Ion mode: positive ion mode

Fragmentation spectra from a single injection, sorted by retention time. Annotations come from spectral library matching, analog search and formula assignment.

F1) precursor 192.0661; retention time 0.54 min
(146.0605,999) <C9H8NO+>
(129.0186,449)
(174.0556,327) <C10H8NO2+>
(150.0554,277) <C8H8NO2+>
(94.0653,250) <C6H8N+>
(139.0033,197)
(128.0196,197)
(135.0445,195) <C8H7O2+>
(104.0498,172) <C7H6N+>
(99.0079,169) <C4H3O3+>
(157.0135,150)
(132.0453,123) <C8H6NO+>
(111.0444,98) <C6H7O2+>
(123.9652,89)
(146.0276,78)
(109.9036,76)
(168.9408,75)
(144.8204,69)
(114.8981,68)
(170.9736,66)
(110.1207,64)
(114.1062,62)
(68.9975,61) <C3HO2+>
(62.0547,58)
(55.9570,57)
(81.9896,53)
Best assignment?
Composition C10H10NO3+; not identified further.

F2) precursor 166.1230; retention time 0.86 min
(148.1125,999) <C10H14N+>
(84.9599,440)
(149.1157,114)
(102.9704,86)
(117.0702,56) <C9H9+>
(120.0811,54) <C8H10N+>
(133.0891,43)
(120.9811,25)
(143.9973,21)
(166.1228,19) <precursor>
(125.9866,17)
(70.0655,16)
(56.0500,14)
(142.9673,12)
(115.0546,11)
(107.0494,11)
What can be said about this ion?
Composition C10H16NO+; not identified further. Likely class: Benzene and substituted derivatives.

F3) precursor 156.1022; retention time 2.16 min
(139.0759,999) <C8H11O2+>
(95.0857,247) <C7H11+>
(67.0546,233) <C5H7+>
(125.0029,172)
(156.1022,169) <precursor>
(106.9922,150)
(140.0791,87)
(111.0807,78) <C7H11O+>
(93.0700,71) <C7H9+>
(97.0078,65)
(78.9973,25)
(96.0890,20)
(55.0548,18)
(97.0650,14)
(111.9686,14)
(68.0579,12)
(126.9559,12)
(110.0717,11)
Identity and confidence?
Composition C8H14NO2+; not identified further.

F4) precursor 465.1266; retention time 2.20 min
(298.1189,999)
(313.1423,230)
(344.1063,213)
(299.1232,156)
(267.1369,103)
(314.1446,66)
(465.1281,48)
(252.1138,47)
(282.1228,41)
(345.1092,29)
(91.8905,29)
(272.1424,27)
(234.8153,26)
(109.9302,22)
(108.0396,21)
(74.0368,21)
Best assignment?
Unassigned.

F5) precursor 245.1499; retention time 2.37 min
(130.0503,999) <C5H8NO3+>
(147.0768,370) <C5H11N2O3+>
(129.0662,321) <C5H9N2O2+>
(84.0446,180) <C4H6NO+>
(116.1072,117) <C6H14NO+>
(83.0606,112) <C4H7N2+>
(101.0710,91) <C4H9N2O+>
(71.0859,81) <C5H11+>
(124.0872,68)
(86.0966,67)
(99.0807,48) <C6H11O+>
(131.0538,45)
(227.1391,44) <C11H19N2O3+>
(245.1501,44) <precursor>
(183.1025,41)
(81.0701,35)
(73.9953,34)
Identity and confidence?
C11H20N2O4, [M+H]+, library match (level 2). SMILES CCCCCC(=O)NC(CCC(N)=O)C(=O)O

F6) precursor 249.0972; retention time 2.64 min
(157.0498,999) <C7H9O4+>
(139.0030,484)
(157.0135,389)
(185.0449,339) <C8H9O5+>
(133.0498,169) <C5H9O4+>
(129.0185,129) <C5H5O4+>
(158.0531,89)
(105.0184,83) <C3H5O4+>
(191.1046,70)
(111.0080,50) <C5H3O3+>
(140.0062,42)
(186.0481,41)
(91.8891,38)
(218.8000,37)
(135.1164,30)
(199.9111,28)
(158.0172,26)
(93.9641,26)
(72.0582,24)
Best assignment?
Ion C10H17O7+, likely [M+H]+ of C10H16O7; structure open. Likely class: Carboxylic acids and derivatives.
Candidates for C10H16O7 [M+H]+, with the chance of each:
- 5-ethoxy-3-ethoxycarbonyl-3-hydroxy-5-oxopentanoic acid, CCOC(=O)CC(O)(CC(=O)O)C(=O)OCC, p=0.30
- CCOC(=O)CC(O)(CC(=O)OCC)C(=O)O, p=0.29
- 2-ethoxy-2-(2-ethoxy-2-oxoethyl)butanedioic acid, CCOC(=O)CC(CC(=O)O)(OCC)C(=O)O, p=0.05
- something else, p=0.36

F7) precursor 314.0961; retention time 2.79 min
(120.0811,999) <C8H10N+>
(314.0961,863) <precursor>
(121.0845,198)
(268.2887,57)
(165.0008,55) <C8H5O2S+>
(126.1282,54)
(82.9772,54)
(81.0006,49) <CH5O2S+>
(63.9811,39)
Annotation?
Best formula C16H15N3O2S as [M+H]+; not identified further.

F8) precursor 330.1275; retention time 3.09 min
(182.0640,999) <C9H12NOS+>
(330.1273,873) <precursor>
(149.0713,504) <C8H9N2O+>
(168.1022,410) <C9H14NO2+>
(120.0811,226) <C8H10N+>
(297.1477,184) <C17H19N3O2+•>
(151.0996,139) <C9H13NO+•>
(150.0917,107) <C9H12NO+>
(183.0674,101)
(136.0763,63) <C8H10NO+>
(150.0747,42)
(298.1515,42)
(169.1055,33)
(184.0597,33)
(93.0700,30)
(296.1393,24)
(152.1029,14)
(121.0841,13)
(122.0967,12)
(184.0674,11)
(257.2195,11)
(222.9285,11)
Identity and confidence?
Ufiprazole, C17H19N3O2S, [M+H]+, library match (level 2). SMILES COc1ccc2[nH]c(SCc3ncc(C)c(OC)c3C)nc2c1
